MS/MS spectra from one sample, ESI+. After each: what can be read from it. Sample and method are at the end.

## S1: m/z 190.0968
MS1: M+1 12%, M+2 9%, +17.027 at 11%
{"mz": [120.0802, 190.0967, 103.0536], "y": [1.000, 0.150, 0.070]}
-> Likely formula C10H11N3O ([M+H]+, ion C10H12N3O+). tR 3.3 min. Collision energy 35.
Chance of each structure for C10H11N3O [M+H]+: 13% 2-amino-4-benzyl-1,4-dihydroimidazol-5-one, NC1=NC(Cc2ccccc2)C(=O)N1 | 87% other
Peak formulas, by exact mass: 103.0536: C8H7+ | 120.0802: C8H10N+ | 190.0967: precursor

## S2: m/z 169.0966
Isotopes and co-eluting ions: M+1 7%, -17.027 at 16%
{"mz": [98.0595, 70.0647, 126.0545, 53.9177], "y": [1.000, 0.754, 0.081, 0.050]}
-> The ion is C8H13N2O2+. tR 3.3 min. Collision energy 35.
Peak formulas, by exact mass: 70.0647: C4H8N+ | 98.0595: C5H8NO+ | 126.0545: C6H8NO2+

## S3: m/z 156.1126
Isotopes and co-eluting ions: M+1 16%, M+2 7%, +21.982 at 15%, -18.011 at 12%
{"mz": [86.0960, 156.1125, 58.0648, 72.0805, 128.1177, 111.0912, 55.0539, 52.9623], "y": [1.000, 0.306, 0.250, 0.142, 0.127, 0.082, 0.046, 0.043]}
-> Likely formula C7H13N3O ([M+H]+, ion C7H14N3O+). tR 3.3 min. Collision energy 35.
Peak formulas, by exact mass: 55.0539: C4H7+ | 58.0648: C3H8N+ | 72.0805: C4H10N+ | 86.0960: C5H12N+ | 111.0912: C6H11N2+ | 128.1177: C6H14N3+ | 156.1125: precursor

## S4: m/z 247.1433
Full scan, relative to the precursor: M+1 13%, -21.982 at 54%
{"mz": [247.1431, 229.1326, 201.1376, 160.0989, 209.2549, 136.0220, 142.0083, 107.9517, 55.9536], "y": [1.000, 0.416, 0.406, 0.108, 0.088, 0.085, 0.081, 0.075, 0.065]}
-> The ion is C14H19N2O2+. tR 3.3 min. Collision energy 35.
Peak formulas, by exact mass: 160.0989: C10H12N2+• | 201.1376: C13H17N2+ | 229.1326: C14H17N2O+ | 247.1431: precursor

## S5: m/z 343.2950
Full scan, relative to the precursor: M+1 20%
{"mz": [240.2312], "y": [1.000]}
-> Lauramidopropyl betaine, C19H39N2O3, [M]+, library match (level 2). SMILES C[N+](C)(CCCNC(=O)CCCCCCCCCCC)CC(=O)O Branching and double-bond position are not determined by this spectrum. tR 3.3 min. Collision energy 35.
Peak formulas, by exact mass: 240.2312: C15H30NO+

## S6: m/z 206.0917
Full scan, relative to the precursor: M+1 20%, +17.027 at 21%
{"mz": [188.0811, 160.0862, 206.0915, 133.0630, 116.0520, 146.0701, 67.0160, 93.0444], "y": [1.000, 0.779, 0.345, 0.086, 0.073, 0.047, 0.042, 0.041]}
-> Likely formula C10H11N3O2 ([M+H]+, ion C10H12N3O2+). tR 3.3 min. Collision energy 35.
Chance of each structure for C10H11N3O2 [M+H]+: 46% 4-(1H-imidazo[4,5-b]pyridin-2-yl)butanoic acid, O=C(O)CCCc1nc2ncccc2[nH]1 | 54% other
Peak formulas, by exact mass: 93.0444: C5H5N2+ | 146.0701: C8H8N3+ | 160.0862: C9H10N3+ | 188.0811: C10H10N3O+ | 206.0915: precursor

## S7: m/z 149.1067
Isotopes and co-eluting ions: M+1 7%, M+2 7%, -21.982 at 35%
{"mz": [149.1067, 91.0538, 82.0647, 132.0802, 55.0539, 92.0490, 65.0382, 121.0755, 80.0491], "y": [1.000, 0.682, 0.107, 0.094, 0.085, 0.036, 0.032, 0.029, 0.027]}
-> The ion is C9H13N2+. tR 3.3 min. Collision energy 35.
Chance of each structure for C9H12N2 [M+H]+: 5% benzyl(ethyl)diazene, CCN=NCc1ccccc1 | 5% 7-Methyl-1,2,3,4-tetrahydro-1,8-naphthyridine, Cc1ccc2c(n1)NCCC2 | 90% other
Peak formulas, by exact mass: 55.0539: C4H7+ | 65.0382: C5H5+ | 80.0491: C5H6N+ | 82.0647: C5H8N+ | 91.0538: C7H7+ | 92.0490: C6H6N+ | 121.0755: C7H9N2+ | 132.0802: C9H10N+ | 149.1067: precursor

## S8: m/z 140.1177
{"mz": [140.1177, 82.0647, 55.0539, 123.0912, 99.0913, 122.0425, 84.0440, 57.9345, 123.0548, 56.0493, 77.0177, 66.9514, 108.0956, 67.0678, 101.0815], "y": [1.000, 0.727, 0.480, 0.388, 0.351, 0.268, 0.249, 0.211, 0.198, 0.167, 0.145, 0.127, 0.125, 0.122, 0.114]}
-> The ion is C7H14N3+. tR 3.4 min. Collision energy 35.
Peak formulas, by exact mass: 55.0539: C4H7+ | 56.0493: C3H6N+ | 82.0647: C5H8N+ | 99.0913: C5H11N2+ | 123.0912: C7H11N2+ | 140.1177: precursor

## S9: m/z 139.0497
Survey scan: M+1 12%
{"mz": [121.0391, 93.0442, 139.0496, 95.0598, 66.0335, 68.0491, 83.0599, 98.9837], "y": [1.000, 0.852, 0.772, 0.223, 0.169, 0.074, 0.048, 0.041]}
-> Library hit: Urocanic acid; C6H6N2O2; [M+H]+; O=C(O)C=Cc1cnc[nH]1. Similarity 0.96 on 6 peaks. tR 3.5 min. Collision energy 35.
Peak formulas, by exact mass: 66.0335: C4H4N+ | 68.0491: C4H6N+ | 93.0442: C5H5N2+ | 95.0598: C5H7N2+ | 121.0391: C6H5N2O+ | 139.0496: precursor

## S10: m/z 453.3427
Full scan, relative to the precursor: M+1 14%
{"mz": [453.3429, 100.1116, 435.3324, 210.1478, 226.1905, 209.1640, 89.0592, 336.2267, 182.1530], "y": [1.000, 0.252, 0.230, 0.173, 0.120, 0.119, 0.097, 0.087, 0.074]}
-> The ion is C24H45N4O4+. tR 3.5 min. Collision energy 35.
Peak formulas, by exact mass: 100.1116: C6H14N+ | 182.1530: C11H20NO+ | 209.1640: C12H21N2O+ | 210.1478: C12H20NO2+ | 226.1905: C12H24N3O+ | 336.2267: C18H30N3O3+ | 453.3429: precursor

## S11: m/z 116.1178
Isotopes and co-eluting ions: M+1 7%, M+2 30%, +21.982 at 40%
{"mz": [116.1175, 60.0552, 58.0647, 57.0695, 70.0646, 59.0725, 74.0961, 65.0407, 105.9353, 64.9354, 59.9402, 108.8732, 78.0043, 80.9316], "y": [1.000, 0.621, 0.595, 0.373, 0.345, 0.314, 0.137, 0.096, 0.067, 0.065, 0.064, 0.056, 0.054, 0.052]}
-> Likely formula C5H13N3 ([M+H]+, ion C5H14N3+). Likely class: Organonitrogen compounds. tR 3.5 min. Collision energy 35.
Chance of each structure for C5H13N3 [M+H]+: 21% 2-butylguanidine, CCCCN=C(N)N | 79% other
Peak formulas, by exact mass: 57.0695: C4H9+ | 58.0647: C3H8N+ | 70.0646: C4H8N+ | 74.0961: C4H12N+ | 116.1175: precursor

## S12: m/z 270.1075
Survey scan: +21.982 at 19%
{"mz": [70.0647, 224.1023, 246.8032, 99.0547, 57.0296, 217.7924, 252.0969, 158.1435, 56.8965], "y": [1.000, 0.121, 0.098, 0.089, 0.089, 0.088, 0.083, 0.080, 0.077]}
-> Likely formula C11H15N3O5 ([M+H]+, ion C11H16N3O5+). tR 3.5 min. Collision energy 35.
Chance of each structure for C11H15N3O5 [M+H]+: 13% CN1CC(=O)N(CC(=O)N2CCCC2C(=O)O)C1=O | 87% other
Peak formulas, by exact mass: 70.0647: C4H8N+ | 99.0547: C4H7N2O+ | 224.1023: C10H14N3O3+ | 252.0969: C11H14N3O4+

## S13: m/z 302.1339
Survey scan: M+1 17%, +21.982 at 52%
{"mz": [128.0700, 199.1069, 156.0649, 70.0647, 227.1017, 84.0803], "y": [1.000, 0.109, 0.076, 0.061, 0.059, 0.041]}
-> Likely formula C12H19N3O6 ([M+H]+, ion C12H20N3O6+). tR 3.5 min. Collision energy 35.
Chance of each structure for C12H19N3O6 [M+H]+: 21% COC(=O)N1CCCC1C(=O)NC(C)C(=O)NCC(=O)O (in silico) | 79% other
Peak formulas, by exact mass: 70.0647: C4H8N+ | 84.0803: C5H10N+ | 128.0700: C6H10NO2+ | 156.0649: C7H10NO3+ | 199.1069: C9H15N2O3+ | 227.1017: C10H15N2O4+

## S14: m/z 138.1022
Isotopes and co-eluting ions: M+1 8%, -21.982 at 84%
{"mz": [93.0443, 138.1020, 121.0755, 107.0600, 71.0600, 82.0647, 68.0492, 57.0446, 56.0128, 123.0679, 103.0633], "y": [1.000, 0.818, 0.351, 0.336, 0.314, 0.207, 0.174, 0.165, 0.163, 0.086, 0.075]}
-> Likely formula C7H11N3 ([M+H]+, ion C7H12N3+). tR 3.5 min. Collision energy 35.
Chance of each structure for C7H11N3 [M+H]+: 36% N,N-dimethyl-1H-pyrrole-2-carboximidamide, CN(C)C(=N)c1ccc[nH]1 | 64% other
Peak formulas, by exact mass: 57.0446: C2H5N2+ | 68.0492: C4H6N+ | 71.0600: C3H7N2+ | 82.0647: C5H8N+ | 93.0443: C5H5N2+ | 107.0600: C6H7N2+ | 121.0755: C7H9N2+ | 138.1020: precursor

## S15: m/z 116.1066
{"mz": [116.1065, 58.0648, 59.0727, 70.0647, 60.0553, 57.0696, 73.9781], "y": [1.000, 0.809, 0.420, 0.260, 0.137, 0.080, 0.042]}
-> The ion is C6H14NO+. tR 3.5 min. Collision energy 35.
Chance of each structure for C6H14NO [M]+: 36% Acetonyltrimethylammonium, CC(=O)C[N+](C)(C)C | 4% 2-methoxyethenyl(trimethyl)azanium, COC=C[N+](C)(C)C | 3% trimethyl(prop-2-enoxy)azanium, C=CCO[N+](C)(C)C | 57% other
Peak formulas, by exact mass: 57.0696: C4H9+ | 58.0648: C3H8N+ | 70.0647: C4H8N+ | 116.1065: precursor

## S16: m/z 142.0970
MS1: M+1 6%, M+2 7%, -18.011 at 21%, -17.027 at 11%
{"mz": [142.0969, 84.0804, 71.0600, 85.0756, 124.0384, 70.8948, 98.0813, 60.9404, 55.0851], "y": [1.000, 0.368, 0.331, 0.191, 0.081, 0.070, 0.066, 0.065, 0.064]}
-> The ion is C6H12N3O+. tR 3.5 min. Collision energy 35.
Peak formulas, by exact mass: 71.0600: C3H7N2+ | 84.0804: C5H10N+ | 85.0756: C4H9N2+ | 142.0969: precursor

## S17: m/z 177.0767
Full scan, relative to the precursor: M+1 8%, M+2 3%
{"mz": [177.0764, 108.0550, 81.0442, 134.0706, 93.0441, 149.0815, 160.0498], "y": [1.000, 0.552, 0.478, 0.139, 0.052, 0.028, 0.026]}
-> The ion is C8H9N4O+. tR 3.5 min. Collision energy 35.
Peak formulas, by exact mass: 81.0442: C4H5N2+ | 93.0441: C5H5N2+ | 108.0550: C5H6N3+ | 134.0706: C7H8N3+ | 149.0815: C7H9N4+ | 160.0498: C8H6N3O+ | 177.0764: precursor

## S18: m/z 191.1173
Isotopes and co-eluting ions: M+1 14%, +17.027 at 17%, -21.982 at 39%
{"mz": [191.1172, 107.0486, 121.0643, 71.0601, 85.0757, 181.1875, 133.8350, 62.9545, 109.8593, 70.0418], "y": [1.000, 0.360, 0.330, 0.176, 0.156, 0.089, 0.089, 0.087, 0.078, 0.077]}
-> The ion is C11H15N2O+. tR 3.5 min. Collision energy 35.
Chance of each structure for C11H14N2O [M+H]+: 23% 4-[2-(4,5-dihydro-1H-imidazol-2-yl)ethyl]phenol, Oc1ccc(CCC2=NCCN2)cc1 | 77% other
Peak formulas, by exact mass: 71.0601: C3H7N2+ | 85.0757: C4H9N2+ | 107.0486: C7H7O+ | 121.0643: C8H9O+ | 191.1172: precursor

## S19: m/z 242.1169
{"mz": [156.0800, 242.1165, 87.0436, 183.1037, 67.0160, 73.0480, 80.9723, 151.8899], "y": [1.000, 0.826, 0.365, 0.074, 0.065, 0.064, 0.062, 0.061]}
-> The ion is C15H16NO2+. tR 3.5 min. Collision energy 35.
Peak formulas, by exact mass: 87.0436: C4H7O2+ | 156.0800: C11H10N+ | 242.1165: precursor

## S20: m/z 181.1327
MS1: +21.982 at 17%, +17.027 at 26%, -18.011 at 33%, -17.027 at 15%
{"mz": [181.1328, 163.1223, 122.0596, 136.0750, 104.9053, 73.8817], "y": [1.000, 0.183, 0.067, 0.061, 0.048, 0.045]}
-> Likely formula C10H16N2O ([M+H]+, ion C10H17N2O+). tR 3.5 min. Collision energy 35.
Peak formulas, by exact mass: 122.0596: C7H8NO+ | 136.0750: C8H10NO+ | 163.1223: C10H15N2+ | 181.1328: precursor

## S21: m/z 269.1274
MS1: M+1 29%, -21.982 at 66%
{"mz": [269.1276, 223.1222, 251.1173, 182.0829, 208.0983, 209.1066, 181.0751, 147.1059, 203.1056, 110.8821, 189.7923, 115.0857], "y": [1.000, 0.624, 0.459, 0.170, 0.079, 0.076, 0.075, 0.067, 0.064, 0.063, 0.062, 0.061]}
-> Likely formula C16H16N2O2 ([M+H]+, ion C16H17N2O2+). tR 3.6 min. Collision energy 35.
Chance of each structure for C16H16N2O2 [M+H]+: 12% O=C(O)CCCCc1nccc2c1[nH]c1ccccc12 (in silico) | 6% CC(CC(=O)O)Cc1nccc2c1[nH]c1ccccc12 (in silico) | 82% other
Peak formulas, by exact mass: 115.0857: C5H11N2O+ | 181.0751: C12H9N2+ | 182.0829: C12H10N2+• | 203.1056: C13H15O2+ | 208.0983: C14H12N2+• | 209.1066: C14H13N2+ | 223.1222: C15H15N2+ | 251.1173: C16H15N2O+ | 269.1276: precursor

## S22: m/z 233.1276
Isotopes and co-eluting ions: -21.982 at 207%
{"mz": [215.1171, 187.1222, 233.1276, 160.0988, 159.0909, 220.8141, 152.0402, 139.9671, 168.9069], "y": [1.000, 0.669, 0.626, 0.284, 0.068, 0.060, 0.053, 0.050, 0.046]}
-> Likely formula C13H16N2O2 ([M+H]+, ion C13H17N2O2+). tR 3.6 min. Collision energy 35.
Peak formulas, by exact mass: 159.0909: C10H11N2+ | 160.0988: C10H12N2+• | 187.1222: C12H15N2+ | 215.1171: C13H15N2O+ | 233.1276: precursor

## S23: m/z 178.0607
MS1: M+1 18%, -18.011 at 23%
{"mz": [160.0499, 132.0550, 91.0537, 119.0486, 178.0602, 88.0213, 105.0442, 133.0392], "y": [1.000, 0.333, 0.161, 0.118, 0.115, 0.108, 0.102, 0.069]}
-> Likely formula C8H7N3O2 ([M+H]+, ion C8H8N3O2+). tR 3.6 min. Collision energy 35.
Peak formulas, by exact mass: 91.0537: C7H7+ | 105.0442: C6H5N2+ | 132.0550: C7H6N3+ | 133.0392: C7H5N2O+ | 160.0499: C8H6N3O+ | 178.0602: precursor

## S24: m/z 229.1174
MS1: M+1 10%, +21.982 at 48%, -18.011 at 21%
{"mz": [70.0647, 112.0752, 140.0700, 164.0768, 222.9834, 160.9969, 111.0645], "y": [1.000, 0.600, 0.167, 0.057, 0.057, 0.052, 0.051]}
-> Likely formula C10H16N2O4 ([M+H]+, ion C10H17N2O4+). tR 3.6 min. Collision energy 35.
Chance of each structure for C10H16N2O4 [M+H]+: 11% CC(=O)N1CCCC1C(=O)NC(C)C(=O)O (in silico) | 89% other
Peak formulas, by exact mass: 70.0647: C4H8N+ | 112.0752: C6H10NO+ | 140.0700: C7H10NO2+

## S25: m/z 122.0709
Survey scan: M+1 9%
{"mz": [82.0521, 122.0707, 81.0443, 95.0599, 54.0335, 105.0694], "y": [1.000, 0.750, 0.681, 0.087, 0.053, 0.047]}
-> The ion is C6H8N3+. tR 3.7 min. Collision energy 35.
Peak formulas, by exact mass: 54.0335: C3H4N+ | 81.0443: C4H5N2+ | 95.0599: C5H7N2+ | 122.0707: precursor

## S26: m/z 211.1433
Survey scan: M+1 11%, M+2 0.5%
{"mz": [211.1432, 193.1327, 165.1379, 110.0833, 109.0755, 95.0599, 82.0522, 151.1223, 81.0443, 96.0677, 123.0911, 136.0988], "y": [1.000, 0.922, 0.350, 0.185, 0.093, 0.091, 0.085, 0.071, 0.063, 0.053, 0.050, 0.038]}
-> Likely formula C11H18N2O2 ([M+H]+, ion C11H19N2O2+). tR 3.7 min. Collision energy 35.
Peak formulas, by exact mass: 81.0443: C4H5N2+ | 95.0599: C5H7N2+ | 109.0755: C6H9N2+ | 123.0911: C7H11N2+ | 151.1223: C9H15N2+ | 165.1379: C10H17N2+ | 193.1327: C11H17N2O+ | 211.1432: precursor

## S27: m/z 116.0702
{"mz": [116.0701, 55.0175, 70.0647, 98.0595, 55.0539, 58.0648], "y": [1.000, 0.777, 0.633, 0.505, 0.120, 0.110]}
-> The ion is C5H10NO2+. tR 3.7 min. Collision energy 35.
Chance of each structure for C5H6O2 [M+NH4]+: 30% Tulipalin A, C=C1CCOC1=O | 70% other
Peak formulas, by exact mass: 55.0175: C3H3O+ | 55.0539: C4H7+ | 58.0648: C3H8N+ | 70.0647: C4H8N+ | 98.0595: C5H8NO+ | 116.0701: precursor

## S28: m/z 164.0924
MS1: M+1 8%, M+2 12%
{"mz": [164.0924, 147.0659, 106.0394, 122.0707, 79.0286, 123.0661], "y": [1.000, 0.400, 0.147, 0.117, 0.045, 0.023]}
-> The ion is C7H10N5+. tR 3.7 min. Collision energy 35.
Peak formulas, by exact mass: 79.0286: C4H3N2+ | 106.0394: C5H4N3+ | 122.0707: C6H8N3+ | 123.0661: C5H7N4+ | 147.0659: C7H7N4+ | 164.0924: precursor

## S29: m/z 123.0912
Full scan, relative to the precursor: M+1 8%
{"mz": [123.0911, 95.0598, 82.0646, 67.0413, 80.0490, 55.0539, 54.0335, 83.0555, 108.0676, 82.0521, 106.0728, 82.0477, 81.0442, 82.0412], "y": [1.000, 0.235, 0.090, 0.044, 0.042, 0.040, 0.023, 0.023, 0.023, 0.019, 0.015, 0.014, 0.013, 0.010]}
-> The ion is C7H11N2+. tR 3.7 min. Collision energy 35.
Peak formulas, by exact mass: 54.0335: C3H4N+ | 55.0539: C4H7+ | 80.0490: C5H6N+ | 81.0442: C4H5N2+ | 82.0646: C5H8N+ | 95.0598: C5H7N2+ | 123.0911: precursor

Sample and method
Species: Homo sapiens
Instrument: Obitrap ID-X Tribrid
Study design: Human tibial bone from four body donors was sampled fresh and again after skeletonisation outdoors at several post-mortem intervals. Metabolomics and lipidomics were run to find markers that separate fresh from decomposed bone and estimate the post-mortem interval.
Material: tibial bone
Method: HILIC, positive ESI, metabolomics
Decomposition stage: Skeletonised
Time: 219 days post-mortem
Clinical group: deceased body donor
Dataset: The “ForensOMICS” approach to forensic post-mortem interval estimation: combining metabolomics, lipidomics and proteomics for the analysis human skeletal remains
